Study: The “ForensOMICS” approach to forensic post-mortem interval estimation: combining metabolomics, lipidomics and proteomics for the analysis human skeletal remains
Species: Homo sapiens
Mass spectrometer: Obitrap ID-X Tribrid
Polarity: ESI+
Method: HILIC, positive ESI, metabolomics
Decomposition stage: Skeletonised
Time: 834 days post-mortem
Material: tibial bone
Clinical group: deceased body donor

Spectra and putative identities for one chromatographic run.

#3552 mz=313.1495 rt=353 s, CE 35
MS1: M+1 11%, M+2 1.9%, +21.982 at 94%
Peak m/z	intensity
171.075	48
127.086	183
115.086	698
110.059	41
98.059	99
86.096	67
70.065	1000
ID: Likely formula C13H20N4O5 ([M+H]+, ion C13H21N4O5+).

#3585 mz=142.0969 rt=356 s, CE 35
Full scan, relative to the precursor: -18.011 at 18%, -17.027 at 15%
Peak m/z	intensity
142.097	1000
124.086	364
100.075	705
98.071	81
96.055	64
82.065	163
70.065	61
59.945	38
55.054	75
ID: Likely formula C6H11N3O ([M+H]+, ion C6H12N3O+).

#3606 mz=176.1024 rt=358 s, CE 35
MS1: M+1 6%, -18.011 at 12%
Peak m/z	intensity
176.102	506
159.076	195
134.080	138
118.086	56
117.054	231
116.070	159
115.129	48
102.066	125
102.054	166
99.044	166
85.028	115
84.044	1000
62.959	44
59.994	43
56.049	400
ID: Likely formula C6H13N3O3 ([M+H]+, ion C6H14N3O3+). Likely class: Carboxylic acids and derivatives.
Ranked candidates for C6H13N3O3 [M+H]+: 0.13 COC(=O)CC(O)CN=C(N)N (in silico); 0.87 not listed

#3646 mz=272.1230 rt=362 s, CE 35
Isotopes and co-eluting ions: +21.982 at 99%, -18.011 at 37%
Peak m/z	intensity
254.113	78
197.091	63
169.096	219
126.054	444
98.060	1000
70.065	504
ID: Likely formula C11H17N3O5 ([M+H]+, ion C11H18N3O5+).
Ranked candidates for C11H17N3O5 [M+H]+: 0.21 CC(NC(=O)C1CCCN1C=O)C(=O)NCC(=O)O (in silico); 0.79 not listed

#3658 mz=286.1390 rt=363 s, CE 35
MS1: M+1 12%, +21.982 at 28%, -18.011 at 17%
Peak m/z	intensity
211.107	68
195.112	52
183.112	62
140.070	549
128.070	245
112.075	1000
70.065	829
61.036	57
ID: Likely formula C12H19N3O5 ([M+H]+, ion C12H20N3O5+). Likely class: Carboxylic acids and derivatives.
Ranked candidates for C12H19N3O5 [M+H]+: 0.15 CC(=O)N1CCCC1C(=O)NC(CCC(N)=O)C(=O)O (in silico); 0.85 not listed

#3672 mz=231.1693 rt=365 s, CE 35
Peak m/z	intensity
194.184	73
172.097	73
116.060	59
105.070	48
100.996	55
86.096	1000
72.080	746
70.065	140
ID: Likely formula C11H22N2O3 ([M+H]+, ion C11H23N2O3+). Likely class: Carboxylic acids and derivatives.
Ranked candidates for C11H22N2O3 [M+H]+: 0.07 ValylIsoleucine, CCC(C)C(NC(=O)C(N)C(C)C)C(=O)O; 0.03 Valylleucine, CC(C)CC(NC(=O)C(N)C(C)C)C(=O)O; 0.90 not listed

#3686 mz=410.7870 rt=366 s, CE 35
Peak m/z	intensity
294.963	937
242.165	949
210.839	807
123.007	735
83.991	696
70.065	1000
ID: Not annotated.

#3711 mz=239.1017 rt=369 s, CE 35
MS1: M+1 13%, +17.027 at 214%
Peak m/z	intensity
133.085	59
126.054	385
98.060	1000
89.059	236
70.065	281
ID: Ion formula C11H15N2O4+; adduct and structure open.

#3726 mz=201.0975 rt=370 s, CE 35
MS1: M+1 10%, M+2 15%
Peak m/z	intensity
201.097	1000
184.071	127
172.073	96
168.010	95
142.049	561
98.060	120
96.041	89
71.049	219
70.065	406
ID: Ion formula C7H13N4O3+; adduct and structure open.
Ranked candidates for C7H12N4O3 [M+H]+: 0.32 2-[3-(2,5-dioxo-1,3-oxazolidin-4-yl)propyl]guanidine, NC(N)=NCCCC1NC(=O)OC1=O; 0.19 5-(diaminomethylideneamino)-2-isocyanatopentanoic acid, NC(N)=NCCCC(N=C=O)C(=O)O; 0.49 not listed

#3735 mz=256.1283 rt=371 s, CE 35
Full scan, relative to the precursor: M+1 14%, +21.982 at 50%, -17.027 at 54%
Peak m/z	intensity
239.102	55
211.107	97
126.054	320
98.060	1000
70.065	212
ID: Likely formula C11H17N3O4 ([M+H]+, ion C11H18N3O4+). Likely class: Carboxylic acids and derivatives.
Ranked candidates for C11H17N3O4 [M+H]+: 0.05 NC(=O)C1COCCN1C(=O)CN1CCCC1=O (in silico); 0.05 NC(=O)C1CC(O)CN1C(=O)C1CCCN1C=O (in silico); 0.90 not listed

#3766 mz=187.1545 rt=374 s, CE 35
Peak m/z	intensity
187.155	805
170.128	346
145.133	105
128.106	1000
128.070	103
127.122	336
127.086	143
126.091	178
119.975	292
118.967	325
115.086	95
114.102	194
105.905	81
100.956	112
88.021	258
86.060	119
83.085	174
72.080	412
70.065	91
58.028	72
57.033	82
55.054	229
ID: Formula C8H18N4O, ion [M+H]+. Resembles C3:0 Agmatine (CCC(=O)NCCCCN=C(N)N) but not peak for peak; possibly an isomer. (Organic acids and derivatives / Carboxylic acids and derivatives)

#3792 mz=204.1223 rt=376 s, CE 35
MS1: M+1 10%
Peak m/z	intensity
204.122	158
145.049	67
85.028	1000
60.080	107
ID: Acetylcarnitine, C9H17NO4, [M+H]+, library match (level 2). SMILES CC(=O)OC(CC(=O)[O-])C[N+](C)(C)C Shorthand CAR 2:0. No standard was run, so an isomer is possible.

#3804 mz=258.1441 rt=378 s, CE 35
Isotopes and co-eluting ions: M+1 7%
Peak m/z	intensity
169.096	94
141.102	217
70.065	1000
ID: Likely formula C11H19N3O4 ([M+H]+, ion C11H20N3O4+). Likely class: Carboxylic acids and derivatives.
Ranked candidates for C11H19N3O4 [M+H]+: 0.46 Pro-Ala-Ala, CC(NC(=O)C(C)NC(=O)C1CCCN1)C(=O)O; 0.54 not listed

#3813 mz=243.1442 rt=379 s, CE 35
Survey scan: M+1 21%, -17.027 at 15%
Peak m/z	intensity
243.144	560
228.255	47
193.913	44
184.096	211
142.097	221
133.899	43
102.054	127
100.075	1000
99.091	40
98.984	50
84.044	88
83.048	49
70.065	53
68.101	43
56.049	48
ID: Likely formula C10H18N4O3 ([M+H]+, ion C10H19N4O3+).
Ranked candidates for C10H18N4O3 [M+H]+: 0.13 NC(N)=NCCCCC(=O)NC1CCOC1=O (in silico); 0.87 not listed

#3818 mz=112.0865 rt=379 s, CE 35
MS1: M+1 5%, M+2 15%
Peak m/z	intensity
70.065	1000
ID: Ion formula C5H10N3+; adduct and structure open.

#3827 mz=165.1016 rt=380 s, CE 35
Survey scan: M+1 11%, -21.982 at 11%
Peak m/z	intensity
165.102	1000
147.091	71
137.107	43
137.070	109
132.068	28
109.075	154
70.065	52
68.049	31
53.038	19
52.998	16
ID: Likely formula C9H12N2O ([M+H]+, ion C9H13N2O+).

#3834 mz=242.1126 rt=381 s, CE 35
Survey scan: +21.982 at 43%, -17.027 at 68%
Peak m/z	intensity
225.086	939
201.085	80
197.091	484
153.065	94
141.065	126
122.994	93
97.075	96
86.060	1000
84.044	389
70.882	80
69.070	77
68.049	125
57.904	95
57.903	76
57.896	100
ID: Likely formula C10H15N3O4 ([M+H]+, ion C10H16N3O4+). Likely class: Carboxylic acids and derivatives.
Ranked candidates for C10H15N3O4 [M+H]+: 0.10 NC(=O)CCC1NC(=O)C2CC(O)CN2C1=O (in silico); 0.90 not listed

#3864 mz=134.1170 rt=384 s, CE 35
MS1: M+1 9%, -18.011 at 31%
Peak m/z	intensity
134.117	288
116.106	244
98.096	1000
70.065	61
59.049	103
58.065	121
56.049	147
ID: [M+H]+ of Diisopropanolamine (C6H15NO2); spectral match. CC(O)CNCC(C)O

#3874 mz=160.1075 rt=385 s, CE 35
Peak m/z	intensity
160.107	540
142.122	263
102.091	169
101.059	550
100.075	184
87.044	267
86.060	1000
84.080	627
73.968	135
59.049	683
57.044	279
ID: Likely formula C6H13N3O2 ([M+H]+, ion C6H14N3O2+).
Ranked candidates for C6H13N3O2 [M+H]+: 0.24 4-[(N'-methylcarbamimidoyl)amino]butanoic acid, CN=C(N)NCCCC(=O)O; 0.76 not listed

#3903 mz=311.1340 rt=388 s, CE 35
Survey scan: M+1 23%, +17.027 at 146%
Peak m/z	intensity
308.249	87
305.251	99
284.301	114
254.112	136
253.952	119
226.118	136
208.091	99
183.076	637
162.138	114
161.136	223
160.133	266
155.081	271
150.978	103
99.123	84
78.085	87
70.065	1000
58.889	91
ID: Ion formula C13H19N4O5+; adduct and structure open.
